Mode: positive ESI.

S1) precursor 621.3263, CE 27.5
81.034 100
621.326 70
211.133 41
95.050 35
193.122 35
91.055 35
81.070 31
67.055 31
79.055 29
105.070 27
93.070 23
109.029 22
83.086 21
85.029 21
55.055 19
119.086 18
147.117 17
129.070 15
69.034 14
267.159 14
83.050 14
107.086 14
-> Tentative composition C33H49O11+. Confidence 0.77.
Peak assignments: 55.055 = C4H7+; 67.055 = C5H7+; 69.034 = C4H5O+; 79.055 = C6H7+; 81.034 = C5H5O+; 81.070 = C6H9+; 83.050 = C5H7O+; 83.086 = C6H11+; 85.029 = C4H5O2+; 91.055 = C7H7+; 93.070 = C7H9+; 95.050 = C6H7O+; 105.070 = C8H9+; 107.086 = C8H11+; 109.029 = C6H5O2+; 119.086 = C9H11+; 129.070 = C10H9+; 147.117 = C11H15+; 193.122 = C12H17O2+; 211.133 = C12H19O3+; 267.159 = C15H23O4+; 621.326 = C33H49O11+ precursor

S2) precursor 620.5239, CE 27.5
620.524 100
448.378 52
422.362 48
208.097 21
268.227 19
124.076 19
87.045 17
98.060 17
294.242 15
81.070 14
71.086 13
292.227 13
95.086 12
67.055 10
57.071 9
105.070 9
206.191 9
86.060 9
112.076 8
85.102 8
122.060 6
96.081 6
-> Tentative composition C38H70NO5+. Confidence 0.67.
Peak assignments: 57.071 = C4H9+; 67.055 = C5H7+; 71.086 = C5H11+; 81.070 = C6H9+; 85.102 = C6H13+; 86.060 = C4H8NO+; 87.045 = C4H7O2+; 95.086 = C7H11+; 96.081 = C6H10N+; 98.060 = C5H8NO+; 105.070 = C8H9+; 112.076 = C6H10NO+; 122.060 = C7H8NO+; 124.076 = C7H10NO+; 206.191 = C14H24N+; 208.097 = C11H14NO3+; 268.227 = C16H30NO2+; 292.227 = C18H30NO2+; 294.242 = C18H32NO2+; 422.362 = C26H48NO3+ (loss of C12H22O2); 448.378 = C28H50NO3+ (loss of C10H20O2); 620.524 = C38H70NO5+ precursor

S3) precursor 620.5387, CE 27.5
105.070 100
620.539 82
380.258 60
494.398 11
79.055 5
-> Level 4: C42H70NO2+.
Peak assignments: 79.055 = C6H7+; 105.070 = C8H9+; 380.258 = C25H34NO2+; 494.398 = C33H52NO2+ (loss of C9H18); 620.539 = C42H70NO2+ precursor

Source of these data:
Study organism: Houttuynia cordata
MS platform: Q Exactive
Project: Reference metabolome of Houttuynia cordata, several tissues, redundant spectra removed
